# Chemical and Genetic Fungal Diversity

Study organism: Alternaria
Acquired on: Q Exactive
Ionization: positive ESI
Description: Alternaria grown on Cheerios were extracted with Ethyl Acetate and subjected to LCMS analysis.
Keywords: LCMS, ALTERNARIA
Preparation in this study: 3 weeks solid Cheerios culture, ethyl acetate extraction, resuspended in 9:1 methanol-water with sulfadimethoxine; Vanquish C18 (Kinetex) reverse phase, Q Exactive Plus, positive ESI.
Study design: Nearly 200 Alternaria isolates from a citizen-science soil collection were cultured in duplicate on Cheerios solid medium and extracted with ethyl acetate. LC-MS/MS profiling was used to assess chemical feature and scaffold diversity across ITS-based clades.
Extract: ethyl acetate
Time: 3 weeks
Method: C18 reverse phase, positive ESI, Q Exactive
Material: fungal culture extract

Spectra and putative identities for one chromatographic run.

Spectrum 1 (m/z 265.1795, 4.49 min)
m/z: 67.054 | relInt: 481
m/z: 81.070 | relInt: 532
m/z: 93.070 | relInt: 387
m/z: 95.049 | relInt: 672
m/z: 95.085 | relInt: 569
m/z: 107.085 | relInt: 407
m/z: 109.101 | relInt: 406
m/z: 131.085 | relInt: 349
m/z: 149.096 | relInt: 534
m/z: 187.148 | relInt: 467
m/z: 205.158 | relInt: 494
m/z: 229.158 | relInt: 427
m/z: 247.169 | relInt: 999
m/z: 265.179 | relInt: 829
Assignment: Composition C16H25O3+; not identified further. Confidence 1.00.
Annotated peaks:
  265.179 precursor
  247.169 C16H23O2+ (loss of H2O)
  229.158 C16H21O+ (loss of 2 H2O)
  205.158 C14H21O+ (loss of C2H4O2)
  187.148 C14H19+ (loss of C2H6O3)
  149.096 C10H13O+
  131.085 C10H11+
  109.101 C8H13+
  107.085 C8H11+
  95.085 C7H11+
  95.049 C6H7O+
  93.070 C7H9+
  81.070 C6H9+
  67.054 C5H7+

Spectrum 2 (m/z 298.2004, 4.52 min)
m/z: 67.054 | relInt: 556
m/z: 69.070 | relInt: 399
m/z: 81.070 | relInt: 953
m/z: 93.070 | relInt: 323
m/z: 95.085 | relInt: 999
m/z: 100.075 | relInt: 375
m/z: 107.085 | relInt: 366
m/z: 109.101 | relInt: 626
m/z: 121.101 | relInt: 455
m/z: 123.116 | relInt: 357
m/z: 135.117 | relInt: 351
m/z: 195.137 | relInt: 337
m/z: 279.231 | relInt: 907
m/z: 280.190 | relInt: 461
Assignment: Composition C16H28NO4+; not identified further. Confidence 0.99.
Annotated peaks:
  280.190 C16H26NO3+ (loss of H2O)
  195.137 C12H19O2+
  135.117 C10H15+
  123.116 C9H15+
  121.101 C9H13+
  109.101 C8H13+
  107.085 C8H11+
  100.075 C5H10NO+
  95.085 C7H11+
  93.070 C7H9+
  81.070 C6H9+
  69.070 C5H9+
  67.054 C5H7+

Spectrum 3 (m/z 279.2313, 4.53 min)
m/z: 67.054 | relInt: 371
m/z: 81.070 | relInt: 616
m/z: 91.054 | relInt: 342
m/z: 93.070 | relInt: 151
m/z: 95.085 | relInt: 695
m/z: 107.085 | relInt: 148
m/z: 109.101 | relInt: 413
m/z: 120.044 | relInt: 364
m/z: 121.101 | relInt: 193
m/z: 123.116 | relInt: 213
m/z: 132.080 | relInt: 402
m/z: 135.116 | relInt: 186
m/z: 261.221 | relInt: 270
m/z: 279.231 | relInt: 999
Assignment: Composition C18H31O2+; not identified further. Confidence 1.00.
Annotated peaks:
  279.231 precursor
  261.221 C18H29O+ (loss of H2O)
  135.116 C10H15+
  123.116 C9H15+
  121.101 C9H13+
  109.101 C8H13+
  107.085 C8H11+
  95.085 C7H11+
  93.070 C7H9+
  91.054 C7H7+
  81.070 C6H9+
  67.054 C5H7+

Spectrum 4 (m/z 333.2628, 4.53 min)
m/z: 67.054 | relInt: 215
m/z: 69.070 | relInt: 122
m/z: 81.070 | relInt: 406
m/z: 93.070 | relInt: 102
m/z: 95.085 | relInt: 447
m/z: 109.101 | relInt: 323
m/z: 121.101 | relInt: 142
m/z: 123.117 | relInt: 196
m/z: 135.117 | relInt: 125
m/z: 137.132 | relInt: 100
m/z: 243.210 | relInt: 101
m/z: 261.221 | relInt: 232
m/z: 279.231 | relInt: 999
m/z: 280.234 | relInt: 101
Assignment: C18H37O5+; most likely C18H36O5 as [M+H]+. No structure assigned. Likely class: Fatty Acyls. Confidence 0.97.
Annotated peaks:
  279.231 C18H31O2+ (loss of 3 H2O)
  261.221 C18H29O+ (loss of H8O4)
  243.210 C18H27+ (loss of H10O5)
  137.132 C10H17+
  135.117 C10H15+
  123.117 C9H15+
  121.101 C9H13+
  109.101 C8H13+
  95.085 C7H11+
  93.070 C7H9+
  81.070 C6H9+
  69.070 C5H9+
  67.054 C5H7+
Candidates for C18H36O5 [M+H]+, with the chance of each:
  CCCCCC(O)C(O)CC(O)CCCCCCCCC(=O)O (in silico) 5%
  9,10,13-trihydroxystearic acid, CCCCCC(O)CCC(O)C(O)CCCCCCCC(=O)O 4%
  9,12,13-trihydroxyoctadecanoic acid, CCCCCC(O)C(O)CCC(O)CCCCCCCC(=O)O (in silico) 3%
  none of these 88%

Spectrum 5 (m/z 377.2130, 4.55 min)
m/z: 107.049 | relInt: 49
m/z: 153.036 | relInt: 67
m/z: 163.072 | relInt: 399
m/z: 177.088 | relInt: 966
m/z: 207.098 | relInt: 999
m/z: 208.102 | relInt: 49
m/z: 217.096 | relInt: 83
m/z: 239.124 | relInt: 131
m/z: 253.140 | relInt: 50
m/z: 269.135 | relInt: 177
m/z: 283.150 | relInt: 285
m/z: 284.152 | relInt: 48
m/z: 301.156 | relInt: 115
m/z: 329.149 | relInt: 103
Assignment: C14H28N6O6, [M+H]+: COCN(CO)c1nc(N(COC)COC)nc(N(COC)COC)n1 or an isomer (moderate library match).
Annotated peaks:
  283.150 C11H19N6O3+ (loss of C3H10O3)
  207.098 C8H11N6O+
  177.088 C7H9N6+
  163.072 C6H7N6+

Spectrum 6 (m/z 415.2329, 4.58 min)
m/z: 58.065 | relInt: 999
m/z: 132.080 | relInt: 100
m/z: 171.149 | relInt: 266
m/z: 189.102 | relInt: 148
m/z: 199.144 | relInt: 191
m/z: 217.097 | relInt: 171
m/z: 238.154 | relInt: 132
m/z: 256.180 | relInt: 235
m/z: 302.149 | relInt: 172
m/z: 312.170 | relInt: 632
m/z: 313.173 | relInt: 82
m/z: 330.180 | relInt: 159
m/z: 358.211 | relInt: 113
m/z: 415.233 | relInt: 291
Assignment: Neutral formula C22H30N4O4 ([M+H]+); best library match Tentoxin, SMILES CC(C)CC1NC(=O)C(C)N(C)C(=O)CNC(=O)C(=Cc2ccccc2)N(C)C1=O. Regioisomers cannot be ruled out by MS2. Compound class: Organic acids and derivatives / Carboxylic acids and derivatives.
Annotated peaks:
  415.233 precursor
  358.211 C20H28N3O3+ (loss of C2H3NO)
  330.180 C18H24N3O3+ (loss of C4H7NO)
  312.170 C18H22N3O2+
  302.149 C16H20N3O3+
  256.180 C16H22N3+
  238.154 C12H20N3O2+
  217.097 C12H13N2O2+
  199.144 C10H19N2O2+
  189.102 C11H13N2O+
  171.149 C9H19N2O+
  132.080 C9H10N+
  58.065 C3H8N+

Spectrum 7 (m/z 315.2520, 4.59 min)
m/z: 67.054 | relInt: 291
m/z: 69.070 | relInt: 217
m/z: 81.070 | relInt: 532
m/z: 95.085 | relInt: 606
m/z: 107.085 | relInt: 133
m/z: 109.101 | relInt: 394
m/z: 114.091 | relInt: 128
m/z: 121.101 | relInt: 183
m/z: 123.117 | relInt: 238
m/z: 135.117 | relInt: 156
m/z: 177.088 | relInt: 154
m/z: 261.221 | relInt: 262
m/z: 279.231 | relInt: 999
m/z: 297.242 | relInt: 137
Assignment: Composition C18H35O4+; not identified further. Confidence 1.00.
Annotated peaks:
  297.242 C18H33O3+ (loss of H2O)
  279.231 C18H31O2+ (loss of 2 H2O)
  261.221 C18H29O+ (loss of 3 H2O)
  135.117 C10H15+
  123.117 C9H15+
  121.101 C9H13+
  109.101 C8H13+
  107.085 C8H11+
  95.085 C7H11+
  81.070 C6H9+
  69.070 C5H9+
  67.054 C5H7+

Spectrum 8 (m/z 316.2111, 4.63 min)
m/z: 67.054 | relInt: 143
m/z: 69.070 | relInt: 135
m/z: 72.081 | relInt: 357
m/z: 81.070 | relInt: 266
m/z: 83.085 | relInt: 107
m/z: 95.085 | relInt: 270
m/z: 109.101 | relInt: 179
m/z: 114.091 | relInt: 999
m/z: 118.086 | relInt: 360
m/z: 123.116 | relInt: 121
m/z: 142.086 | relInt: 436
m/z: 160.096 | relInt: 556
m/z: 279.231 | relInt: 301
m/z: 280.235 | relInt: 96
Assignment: C16H30NO5+; most likely C16H29NO5 as [M+H]+. No structure assigned. Likely class: Carboxylic acids and derivatives. Confidence 0.93.
Annotated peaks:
  160.096 C7H14NO3+
  142.086 C7H12NO2+
  123.116 C9H15+
  118.086 C5H12NO2+
  114.091 C6H12NO+
  109.101 C8H13+
  95.085 C7H11+
  83.085 C6H11+
  81.070 C6H9+
  72.081 C4H10N+
  69.070 C5H9+
  67.054 C5H7+

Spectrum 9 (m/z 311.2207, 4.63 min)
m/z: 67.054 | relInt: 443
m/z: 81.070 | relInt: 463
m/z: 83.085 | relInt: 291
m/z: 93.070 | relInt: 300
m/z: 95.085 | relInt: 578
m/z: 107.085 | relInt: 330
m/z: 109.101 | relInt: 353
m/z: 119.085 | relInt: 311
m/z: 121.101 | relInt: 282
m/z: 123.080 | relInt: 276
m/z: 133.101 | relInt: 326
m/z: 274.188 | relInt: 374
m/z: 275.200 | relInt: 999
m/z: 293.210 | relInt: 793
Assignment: Composition C18H31O4+; not identified further. Confidence 1.00.
Annotated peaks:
  293.210 C18H29O3+ (loss of H2O)
  275.200 C18H27O2+ (loss of 2 H2O)
  133.101 C10H13+
  123.080 C8H11O+
  121.101 C9H13+
  119.085 C9H11+
  109.101 C8H13+
  107.085 C8H11+
  95.085 C7H11+
  93.070 C7H9+
  83.085 C6H11+
  81.070 C6H9+
  67.054 C5H7+

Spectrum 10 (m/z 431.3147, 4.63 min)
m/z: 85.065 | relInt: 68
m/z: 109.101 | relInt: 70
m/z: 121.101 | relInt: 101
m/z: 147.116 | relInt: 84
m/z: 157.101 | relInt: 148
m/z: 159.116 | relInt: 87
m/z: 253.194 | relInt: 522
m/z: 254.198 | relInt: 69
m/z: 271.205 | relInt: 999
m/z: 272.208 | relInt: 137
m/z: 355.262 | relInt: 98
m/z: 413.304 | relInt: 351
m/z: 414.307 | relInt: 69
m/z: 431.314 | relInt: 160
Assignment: Composition C27H43O4+; not identified further. Likely class: Steroids and steroid derivatives. Confidence 1.00.
Annotated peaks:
  431.314 precursor
  413.304 C27H41O3+ (loss of H2O)
  355.262 C24H35O2+ (loss of C3H8O2)
  271.205 C19H27O+
  253.194 C19H25+
  159.116 C12H15+
  157.101 C12H13+
  147.116 C11H15+
  121.101 C9H13+
  109.101 C8H13+
  85.065 C5H9O+

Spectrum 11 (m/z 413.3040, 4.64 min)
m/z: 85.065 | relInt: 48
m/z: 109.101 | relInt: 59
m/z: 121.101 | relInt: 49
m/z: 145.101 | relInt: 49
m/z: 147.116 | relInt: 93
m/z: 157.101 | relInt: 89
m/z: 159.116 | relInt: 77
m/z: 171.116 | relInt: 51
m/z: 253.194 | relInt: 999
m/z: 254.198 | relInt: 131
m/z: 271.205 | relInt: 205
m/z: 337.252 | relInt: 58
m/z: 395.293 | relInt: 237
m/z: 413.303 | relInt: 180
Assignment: Level 3: related to the [M+H-H2O]+ ion of diosgenin, CC1CCC2(OC1)OC1CC3C4CC=C5CC(O)CCC5(C)C4CCC3(C)C1C2C, with +O (+15.9949 Da). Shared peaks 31, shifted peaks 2. Ion formula C27H41O3+. The formula is firmer than the structure. Co-elutes with 10, which gives this ion as a fragment: possibly formed in the source.
Annotated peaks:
  413.303 precursor
  395.293 C27H39O2+ (loss of H2O)
  271.205 C19H27O+
  253.194 C19H25+
  171.116 C13H15+
  159.116 C12H15+
  157.101 C12H13+
  147.116 C11H15+
  145.101 C11H13+
  121.101 C9H13+
  109.101 C8H13+

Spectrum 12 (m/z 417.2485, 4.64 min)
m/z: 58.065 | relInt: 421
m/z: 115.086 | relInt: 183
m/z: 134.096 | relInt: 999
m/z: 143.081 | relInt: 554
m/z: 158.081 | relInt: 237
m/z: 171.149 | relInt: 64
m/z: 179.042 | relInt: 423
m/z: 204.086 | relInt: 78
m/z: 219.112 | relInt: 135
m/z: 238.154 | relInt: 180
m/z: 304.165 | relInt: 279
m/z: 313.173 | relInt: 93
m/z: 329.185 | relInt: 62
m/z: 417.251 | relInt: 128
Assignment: C22H33N4O4+; most likely C22H32N4O4 as [M+H]+. No structure assigned. Likely class: Carboxylic acids and derivatives. Confidence 0.97.
Annotated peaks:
  417.251 precursor
  329.185 C19H25N2O3+ (loss of C3H8N2O)
  304.165 C16H22N3O3+
  238.154 C12H20N3O2+
  219.112 C12H15N2O2+
  171.149 C9H19N2O+
  158.081 C7H12NO3+
  143.081 C6H11N2O2+
  134.096 C9H12N+
  115.086 C5H11N2O+
  58.065 C3H8N+
Candidates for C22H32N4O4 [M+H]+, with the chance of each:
  CC(C)CC1N=C(O)C(C)N(C)C(=O)CN=C(O)C(Cc2ccccc2)N(C)C1=O 14%
  CC(C)CC1NC(=O)C(Cc2ccccc2)N(C)C(=O)CNC(=O)C(C)N(C)C1=O (in silico) 3%
  none of these 83%

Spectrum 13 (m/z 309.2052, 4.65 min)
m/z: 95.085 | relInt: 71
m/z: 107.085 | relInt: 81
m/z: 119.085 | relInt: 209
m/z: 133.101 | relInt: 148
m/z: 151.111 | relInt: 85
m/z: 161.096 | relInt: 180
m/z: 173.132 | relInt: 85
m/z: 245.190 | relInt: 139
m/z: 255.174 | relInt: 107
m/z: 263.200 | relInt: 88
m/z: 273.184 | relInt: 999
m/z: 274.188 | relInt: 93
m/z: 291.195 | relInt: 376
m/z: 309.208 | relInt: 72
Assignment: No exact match. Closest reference: FA 18:2;O3 ([M+H-H2O]+ 311.2217), shifted by -2.0157 (-H2). 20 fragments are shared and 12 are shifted. That gives C18H29O4+. The scaffold is a hypothesis.
Annotated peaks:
  309.208 precursor
  291.195 C18H27O3+ (loss of H2O)
  273.184 C18H25O2+ (loss of 2 H2O)
  255.174 C18H23O+ (loss of 3 H2O)
  173.132 C13H17+
  161.096 C11H13O+
  151.111 C10H15O+
  133.101 C10H13+
  119.085 C9H11+
  107.085 C8H11+
  95.085 C7H11+

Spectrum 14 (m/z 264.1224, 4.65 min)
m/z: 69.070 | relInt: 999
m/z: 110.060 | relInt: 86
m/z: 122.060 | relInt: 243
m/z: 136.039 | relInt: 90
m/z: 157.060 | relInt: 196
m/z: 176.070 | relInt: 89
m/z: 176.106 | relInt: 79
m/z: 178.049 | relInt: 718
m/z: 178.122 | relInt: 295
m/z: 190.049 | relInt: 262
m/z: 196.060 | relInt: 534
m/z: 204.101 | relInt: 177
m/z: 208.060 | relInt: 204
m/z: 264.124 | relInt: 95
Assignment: Composition C14H18NO4+; not identified further. Confidence 1.00.
Annotated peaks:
  264.124 precursor
  208.060 C10H10NO4+ (loss of C4H8)
  204.101 C12H14NO2+ (loss of C2H4O2)
  196.060 C9H10NO4+ (loss of C5H8)
  190.049 C10H8NO3+ (loss of C4H10O)
  178.122 C11H16NO+ (loss of C3H2O3)
  178.049 C9H8NO3+ (loss of C5H10O)
  176.106 C11H14NO+ (loss of C3H4O3)
  176.070 C10H10NO2+ (loss of C4H8O2)
  136.039 C7H6NO2+
  122.060 C7H8NO+
  110.060 C6H8NO+
  69.070 C5H9+

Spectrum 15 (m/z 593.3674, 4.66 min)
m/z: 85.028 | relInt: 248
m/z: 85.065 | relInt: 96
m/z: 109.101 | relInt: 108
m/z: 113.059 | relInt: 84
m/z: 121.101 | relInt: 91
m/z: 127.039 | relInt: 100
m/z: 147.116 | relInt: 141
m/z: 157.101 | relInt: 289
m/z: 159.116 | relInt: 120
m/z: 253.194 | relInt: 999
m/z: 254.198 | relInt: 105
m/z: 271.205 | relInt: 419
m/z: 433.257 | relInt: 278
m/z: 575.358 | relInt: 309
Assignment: C33H53O9+; most likely C33H52O9 as [M+H]+. No structure assigned. Likely class: Steroids and steroid derivatives. Confidence 1.00.
Annotated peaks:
  575.358 C33H51O8+ (loss of H2O)
  433.257 C25H37O6+
  271.205 C19H27O+
  253.194 C19H25+
  159.116 C12H15+
  157.101 C12H13+
  147.116 C11H15+
  127.039 C6H7O3+
  121.101 C9H13+
  113.059 C6H9O2+
  109.101 C8H13+
  85.065 C5H9O+
  85.028 C4H5O2+

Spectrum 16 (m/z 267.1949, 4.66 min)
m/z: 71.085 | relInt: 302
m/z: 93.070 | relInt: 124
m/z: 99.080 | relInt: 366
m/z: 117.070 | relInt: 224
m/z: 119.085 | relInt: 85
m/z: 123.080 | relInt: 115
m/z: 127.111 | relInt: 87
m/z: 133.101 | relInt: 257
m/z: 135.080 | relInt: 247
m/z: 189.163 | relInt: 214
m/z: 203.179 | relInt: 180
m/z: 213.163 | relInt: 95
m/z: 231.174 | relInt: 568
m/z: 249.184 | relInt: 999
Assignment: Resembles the [M+H]+ spectrum of FA 18:2;O (m/z 297.2424); the precursor differs by -C2H6. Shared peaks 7, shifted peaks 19. Ion C16H27O3+, neutral C16H26O3. The link is tentative.
Annotated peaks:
  249.184 C16H25O2+ (loss of H2O)
  231.174 C16H23O+ (loss of 2 H2O)
  213.163 C16H21+ (loss of 3 H2O)
  203.179 C15H23+ (loss of CH2O2 + H2O)
  135.080 C9H11O+
  133.101 C10H13+
  127.111 C8H15O+
  123.080 C8H11O+
  119.085 C9H11+
  117.070 C9H9+
  99.080 C6H11O+
  93.070 C7H9+

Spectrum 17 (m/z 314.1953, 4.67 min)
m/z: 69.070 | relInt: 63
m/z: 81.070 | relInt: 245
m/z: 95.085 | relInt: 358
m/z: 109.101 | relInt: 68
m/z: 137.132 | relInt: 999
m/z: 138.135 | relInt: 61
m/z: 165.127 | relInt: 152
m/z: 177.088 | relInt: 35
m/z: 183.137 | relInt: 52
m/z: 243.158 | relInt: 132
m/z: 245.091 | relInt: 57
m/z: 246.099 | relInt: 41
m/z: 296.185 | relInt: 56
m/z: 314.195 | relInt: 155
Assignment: Composition C16H28NO5+; not identified further. Confidence 1.00.
Annotated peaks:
  314.195 precursor
  296.185 C16H26NO4+ (loss of H2O)
  243.158 C13H23O4+ (loss of C3H5NO)
  183.137 C11H19O2+
  165.127 C11H17O+
  137.132 C10H17+
  109.101 C8H13+
  95.085 C7H11+
  81.070 C6H9+
  69.070 C5H9+

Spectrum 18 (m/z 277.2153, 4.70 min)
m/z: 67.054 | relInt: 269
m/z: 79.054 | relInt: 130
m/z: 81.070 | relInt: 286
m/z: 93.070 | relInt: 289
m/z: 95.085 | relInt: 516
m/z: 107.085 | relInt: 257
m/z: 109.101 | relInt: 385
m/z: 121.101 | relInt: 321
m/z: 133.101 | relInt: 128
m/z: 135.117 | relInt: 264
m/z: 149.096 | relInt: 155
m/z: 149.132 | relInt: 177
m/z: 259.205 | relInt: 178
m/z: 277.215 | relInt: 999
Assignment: Composition C18H29O2+; not identified further. Likely class: Fatty Acyls. Confidence 1.00.
Annotated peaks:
  277.215 precursor
  259.205 C18H27O+ (loss of H2O)
  149.132 C11H17+
  149.096 C10H13O+
  135.117 C10H15+
  133.101 C10H13+
  121.101 C9H13+
  109.101 C8H13+
  107.085 C8H11+
  95.085 C7H11+
  93.070 C7H9+
  81.070 C6H9+
  79.054 C6H7+
  67.054 C5H7+

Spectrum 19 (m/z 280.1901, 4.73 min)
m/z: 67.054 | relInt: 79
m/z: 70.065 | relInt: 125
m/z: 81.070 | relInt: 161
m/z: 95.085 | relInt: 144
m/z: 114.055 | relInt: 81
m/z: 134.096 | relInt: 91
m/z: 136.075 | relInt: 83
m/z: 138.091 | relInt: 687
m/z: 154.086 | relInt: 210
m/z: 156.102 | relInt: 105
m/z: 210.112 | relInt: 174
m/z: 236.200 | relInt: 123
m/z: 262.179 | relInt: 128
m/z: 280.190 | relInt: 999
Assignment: Composition C16H26NO3+; not identified further. Confidence 0.99.
Annotated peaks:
  280.190 precursor
  262.179 C16H24NO2+ (loss of H2O)
  236.200 C15H26NO+ (loss of CO2)
  210.112 C11H16NO3+ (loss of C5H10)
  156.102 C8H14NO2+
  154.086 C8H12NO2+
  138.091 C8H12NO+
  136.075 C8H10NO+
  134.096 C9H12N+
  114.055 C5H8NO2+
  95.085 C7H11+
  81.070 C6H9+
  70.065 C4H8N+
  67.054 C5H7+

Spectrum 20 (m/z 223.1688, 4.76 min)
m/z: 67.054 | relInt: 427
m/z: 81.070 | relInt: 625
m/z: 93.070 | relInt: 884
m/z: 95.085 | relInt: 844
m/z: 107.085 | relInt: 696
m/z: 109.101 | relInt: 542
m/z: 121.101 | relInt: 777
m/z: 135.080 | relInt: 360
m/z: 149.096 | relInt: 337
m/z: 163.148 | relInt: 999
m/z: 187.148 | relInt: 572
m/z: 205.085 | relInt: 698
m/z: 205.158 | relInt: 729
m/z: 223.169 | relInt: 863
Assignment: Composition C14H23O2+; not identified further. Confidence 1.00.
Annotated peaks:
  223.169 precursor
  205.158 C14H21O+ (loss of H2O)
  187.148 C14H19+ (loss of 2 H2O)
  163.148 C12H19+ (loss of C2H4O2)
  149.096 C10H13O+ (loss of C4H10O)
  135.080 C9H11O+ (loss of C5H12O)
  121.101 C9H13+
  109.101 C8H13+
  107.085 C8H11+
  95.085 C7H11+
  93.070 C7H9+
  81.070 C6H9+
  67.054 C5H7+

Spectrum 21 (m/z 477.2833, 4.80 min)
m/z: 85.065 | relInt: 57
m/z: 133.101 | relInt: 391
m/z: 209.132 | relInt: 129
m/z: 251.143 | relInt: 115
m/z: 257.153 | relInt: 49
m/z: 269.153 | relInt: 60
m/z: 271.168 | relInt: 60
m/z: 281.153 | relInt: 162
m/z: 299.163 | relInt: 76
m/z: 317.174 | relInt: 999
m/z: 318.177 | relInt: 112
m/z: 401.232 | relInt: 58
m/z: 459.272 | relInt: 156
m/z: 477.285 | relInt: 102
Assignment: Composition C27H41O7+; not identified further. Confidence 0.95.
Annotated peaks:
  477.285 precursor
  459.272 C27H39O6+ (loss of H2O)
  401.232 C24H33O5+ (loss of C3H8O2)
  317.174 C19H25O4+
  299.163 C19H23O3+
  271.168 C18H23O2+
  269.153 C18H21O2+
  257.153 C17H21O2+
  251.143 C18H19O+
  209.132 C16H17+
  133.101 C10H13+
  85.065 C5H9O+

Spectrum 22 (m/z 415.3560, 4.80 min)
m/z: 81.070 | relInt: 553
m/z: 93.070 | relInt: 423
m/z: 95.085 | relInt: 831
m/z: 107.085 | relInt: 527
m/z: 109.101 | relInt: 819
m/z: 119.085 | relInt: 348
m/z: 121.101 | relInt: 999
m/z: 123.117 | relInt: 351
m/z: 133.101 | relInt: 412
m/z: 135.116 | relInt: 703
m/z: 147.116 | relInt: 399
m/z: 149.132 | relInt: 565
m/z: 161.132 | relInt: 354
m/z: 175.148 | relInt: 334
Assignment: Level 3: related to the [M+H-H2O]+ ion of 24(S)-hydroxycholesterol, CC(C)C(O)CCC(C)C1CCC2C3CC=C4CC(O)CCC4(C)C3CCC12C, with +CH2O (+30.0106 Da). (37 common, 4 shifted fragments) That gives C28H47O2+.
Annotated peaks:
  175.148 C13H19+
  161.132 C12H17+
  149.132 C11H17+
  147.116 C11H15+
  135.116 C10H15+
  133.101 C10H13+
  123.117 C9H15+
  121.101 C9H13+
  119.085 C9H11+
  109.101 C8H13+
  107.085 C8H11+
  95.085 C7H11+
  93.070 C7H9+
  81.070 C6H9+

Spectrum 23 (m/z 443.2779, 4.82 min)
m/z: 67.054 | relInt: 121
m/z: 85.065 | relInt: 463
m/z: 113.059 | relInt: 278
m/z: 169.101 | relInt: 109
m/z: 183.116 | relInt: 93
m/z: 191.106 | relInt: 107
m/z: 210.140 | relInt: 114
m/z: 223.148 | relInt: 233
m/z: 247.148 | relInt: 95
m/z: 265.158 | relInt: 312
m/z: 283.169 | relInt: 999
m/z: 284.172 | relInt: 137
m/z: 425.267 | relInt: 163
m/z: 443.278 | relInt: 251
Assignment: Composition C27H39O5+; not identified further. Likely class: Steroids and steroid derivatives. Confidence 1.00.
Annotated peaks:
  443.278 precursor
  425.267 C27H37O4+ (loss of H2O)
  283.169 C19H23O2+
  265.158 C19H21O+
  223.148 C17H19+
  210.140 C16H18+•
  191.106 C12H15O2+
  183.116 C14H15+
  169.101 C13H13+
  113.059 C6H9O2+
  85.065 C5H9O+
  67.054 C5H7+

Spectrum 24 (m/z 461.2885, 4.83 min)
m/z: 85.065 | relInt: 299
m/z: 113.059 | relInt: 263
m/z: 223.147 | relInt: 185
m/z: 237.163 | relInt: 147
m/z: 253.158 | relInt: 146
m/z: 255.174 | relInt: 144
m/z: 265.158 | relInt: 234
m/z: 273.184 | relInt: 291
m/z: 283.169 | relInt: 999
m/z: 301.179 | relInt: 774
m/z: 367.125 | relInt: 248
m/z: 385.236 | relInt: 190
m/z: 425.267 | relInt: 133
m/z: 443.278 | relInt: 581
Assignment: Composition C27H41O6+; not identified further. Confidence 1.00.
Annotated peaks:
  443.278 C27H39O5+ (loss of H2O)
  425.267 C27H37O4+ (loss of 2 H2O)
  385.236 C24H33O4+ (loss of C3H8O2)
  301.179 C19H25O3+
  283.169 C19H23O2+
  273.184 C18H25O2+
  255.174 C18H23O+
  253.158 C18H21O+
  237.163 C18H21+
  223.147 C17H19+
  113.059 C6H9O2+
  85.065 C5H9O+

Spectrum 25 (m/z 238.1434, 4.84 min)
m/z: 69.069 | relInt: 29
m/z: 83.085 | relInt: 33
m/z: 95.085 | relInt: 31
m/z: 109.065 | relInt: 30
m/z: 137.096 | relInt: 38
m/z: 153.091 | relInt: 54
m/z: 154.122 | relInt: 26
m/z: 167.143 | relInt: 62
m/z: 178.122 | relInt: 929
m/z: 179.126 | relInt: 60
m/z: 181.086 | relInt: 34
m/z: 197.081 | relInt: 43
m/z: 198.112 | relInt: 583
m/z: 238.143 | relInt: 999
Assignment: Composition C13H20NO3+; not identified further. Confidence 1.00.
Annotated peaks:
  238.143 precursor
  198.112 C10H16NO3+ (loss of C3H4)
  178.122 C11H16NO+ (loss of C2H4O2)
  167.143 C11H19O+ (loss of C2HNO2)
  153.091 C9H13O2+ (loss of C4H7NO)
  137.096 C9H13O+

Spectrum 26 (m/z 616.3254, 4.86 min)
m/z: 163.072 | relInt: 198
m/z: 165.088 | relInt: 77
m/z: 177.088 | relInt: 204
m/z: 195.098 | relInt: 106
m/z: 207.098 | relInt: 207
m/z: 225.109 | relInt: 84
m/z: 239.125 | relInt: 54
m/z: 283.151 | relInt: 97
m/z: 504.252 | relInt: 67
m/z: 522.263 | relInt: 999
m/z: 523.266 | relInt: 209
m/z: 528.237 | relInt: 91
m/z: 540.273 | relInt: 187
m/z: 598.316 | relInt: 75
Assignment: No annotation.

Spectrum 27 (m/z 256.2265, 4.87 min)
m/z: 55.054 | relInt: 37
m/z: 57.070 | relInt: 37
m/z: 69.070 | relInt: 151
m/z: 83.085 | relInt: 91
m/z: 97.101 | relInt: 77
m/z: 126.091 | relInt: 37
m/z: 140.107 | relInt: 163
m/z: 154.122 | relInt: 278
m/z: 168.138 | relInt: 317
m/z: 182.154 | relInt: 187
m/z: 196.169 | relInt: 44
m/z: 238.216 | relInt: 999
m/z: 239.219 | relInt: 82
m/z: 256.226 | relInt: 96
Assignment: C15H30NO2+; most likely C15H29NO2 as [M+H]+. No structure assigned. Confidence 0.74.
Annotated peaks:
  256.226 precursor
  238.216 C15H28NO+ (loss of H2O)
  196.169 C12H22NO+ (loss of C3H8O)
  182.154 C11H20NO+ (loss of C4H10O)
  168.138 C10H18NO+ (loss of C5H12O)
  154.122 C9H16NO+
  140.107 C8H14NO+
  97.101 C7H13+
  83.085 C6H11+
  69.070 C5H9+

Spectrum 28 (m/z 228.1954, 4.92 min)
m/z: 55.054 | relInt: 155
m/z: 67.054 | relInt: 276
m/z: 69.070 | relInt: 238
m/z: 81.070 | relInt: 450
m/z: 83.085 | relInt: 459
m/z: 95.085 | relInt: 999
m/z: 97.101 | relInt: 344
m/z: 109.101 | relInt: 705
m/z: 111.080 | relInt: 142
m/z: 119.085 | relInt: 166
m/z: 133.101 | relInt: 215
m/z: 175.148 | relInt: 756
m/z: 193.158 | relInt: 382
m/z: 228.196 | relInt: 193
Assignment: Composition C13H26NO2+; not identified further. Likely class: Fatty Acyls. Confidence 1.00.
Annotated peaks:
  228.196 precursor
  193.158 C13H21O+ (loss of H2O + NH3)
  175.148 C13H19+ (loss of 2 H2O + NH3)
  133.101 C10H13+ (loss of C3H13NO2)
  119.085 C9H11+
  111.080 C7H11O+
  109.101 C8H13+
  97.101 C7H13+
  95.085 C7H11+
  83.085 C6H11+
  81.070 C6H9+
  69.070 C5H9+
  67.054 C5H7+
  55.054 C4H7+

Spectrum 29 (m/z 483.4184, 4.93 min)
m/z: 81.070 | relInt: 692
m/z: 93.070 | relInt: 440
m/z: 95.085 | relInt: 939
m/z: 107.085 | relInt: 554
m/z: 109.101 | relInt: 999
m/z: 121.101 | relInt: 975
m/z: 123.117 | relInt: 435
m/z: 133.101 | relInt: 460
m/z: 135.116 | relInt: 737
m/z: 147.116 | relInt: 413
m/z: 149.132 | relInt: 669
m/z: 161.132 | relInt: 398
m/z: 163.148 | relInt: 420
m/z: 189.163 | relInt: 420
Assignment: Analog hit: Protopanaxadiol | CC(C)=CCCC(C)(O)C1CCC2(C)C1C(O)CC1C3(C)CCC(O)C(C)(C)C3CCC12C | [M+H-2H2O]+ | delta +58.0419 | +C3H6O. (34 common, 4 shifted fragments) That gives C33H55O2+. Treat the relationship as a lead only.
Annotated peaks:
  189.163 C14H21+
  163.148 C12H19+
  161.132 C12H17+
  149.132 C11H17+
  147.116 C11H15+
  135.116 C10H15+
  133.101 C10H13+
  123.117 C9H15+
  121.101 C9H13+
  109.101 C8H13+
  107.085 C8H11+
  95.085 C7H11+
  93.070 C7H9+
  81.070 C6H9+

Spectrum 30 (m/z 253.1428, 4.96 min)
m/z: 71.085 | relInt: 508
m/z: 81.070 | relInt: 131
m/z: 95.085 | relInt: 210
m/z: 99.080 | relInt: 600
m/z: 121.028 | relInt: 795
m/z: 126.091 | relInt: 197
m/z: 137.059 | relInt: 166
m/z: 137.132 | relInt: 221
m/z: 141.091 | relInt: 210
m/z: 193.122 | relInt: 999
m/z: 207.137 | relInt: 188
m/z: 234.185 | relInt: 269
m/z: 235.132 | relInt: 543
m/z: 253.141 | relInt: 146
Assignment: Level 4: C14H20O4 | [M+H]+.
Annotated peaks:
  253.141 precursor
  235.132 C14H19O3+ (loss of H2O)
  207.137 C13H19O2+ (loss of CH2O2)
  193.122 C12H17O2+ (loss of C2H4O2)
  141.091 C8H13O2+
  137.132 C10H17+
  137.059 C8H9O2+
  121.028 C7H5O2+
  99.080 C6H11O+
  95.085 C7H11+
  81.070 C6H9+
  71.085 C5H11+

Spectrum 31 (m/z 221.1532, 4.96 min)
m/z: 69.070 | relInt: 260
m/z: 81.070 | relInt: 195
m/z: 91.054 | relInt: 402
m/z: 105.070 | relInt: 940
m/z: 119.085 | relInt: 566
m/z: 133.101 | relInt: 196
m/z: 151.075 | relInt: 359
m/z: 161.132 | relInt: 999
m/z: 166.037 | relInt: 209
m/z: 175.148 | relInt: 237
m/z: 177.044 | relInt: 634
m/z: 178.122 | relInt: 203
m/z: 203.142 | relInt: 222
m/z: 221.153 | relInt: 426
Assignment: Composition C14H21O2+; not identified further. Confidence 0.99.
Annotated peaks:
  221.153 precursor
  203.142 C14H19O+ (loss of H2O)
  175.148 C13H19+ (loss of CH2O2)
  161.132 C12H17+ (loss of C2H4O2)
  151.075 C9H11O2+ (loss of C5H10)
  133.101 C10H13+ (loss of C4H8O2)
  119.085 C9H11+
  105.070 C8H9+
  91.054 C7H7+
  81.070 C6H9+
  69.070 C5H9+

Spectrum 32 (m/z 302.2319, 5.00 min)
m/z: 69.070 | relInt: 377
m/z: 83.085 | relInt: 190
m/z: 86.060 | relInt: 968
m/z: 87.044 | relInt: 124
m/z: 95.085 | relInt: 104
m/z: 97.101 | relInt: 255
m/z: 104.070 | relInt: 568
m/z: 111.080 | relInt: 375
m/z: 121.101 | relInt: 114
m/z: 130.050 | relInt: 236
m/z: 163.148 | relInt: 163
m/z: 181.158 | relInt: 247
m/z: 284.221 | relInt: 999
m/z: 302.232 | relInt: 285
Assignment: C16H32NO4+; most likely C16H31NO4 as [M+H]+. No structure assigned. Likely class: Carboxylic acids and derivatives. Confidence 0.98.
Annotated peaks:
  302.232 precursor
  284.221 C16H30NO3+ (loss of H2O)
  181.158 C12H21O+
  163.148 C12H19+
  130.050 C5H8NO3+
  121.101 C9H13+
  111.080 C7H11O+
  104.070 C4H10NO2+
  97.101 C7H13+
  95.085 C7H11+
  87.044 C4H7O2+
  86.060 C4H8NO+
  83.085 C6H11+
  69.070 C5H9+

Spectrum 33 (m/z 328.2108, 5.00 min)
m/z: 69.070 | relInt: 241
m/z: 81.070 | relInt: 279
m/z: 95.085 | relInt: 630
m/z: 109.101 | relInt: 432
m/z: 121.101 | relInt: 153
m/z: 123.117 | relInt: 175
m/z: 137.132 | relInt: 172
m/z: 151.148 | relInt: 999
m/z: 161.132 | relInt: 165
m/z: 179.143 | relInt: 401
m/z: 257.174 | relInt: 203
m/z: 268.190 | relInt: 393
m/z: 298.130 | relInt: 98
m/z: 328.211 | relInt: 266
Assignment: Composition C17H30NO5+; not identified further. Confidence 0.98.
Annotated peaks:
  328.211 precursor
  268.190 C15H26NO3+ (loss of C2H4O2)
  257.174 C14H25O4+ (loss of C3H5NO)
  179.143 C12H19O+
  161.132 C12H17+
  151.148 C11H19+
  137.132 C10H17+
  123.117 C9H15+
  121.101 C9H13+
  109.101 C8H13+
  95.085 C7H11+
  81.070 C6H9+
  69.070 C5H9+
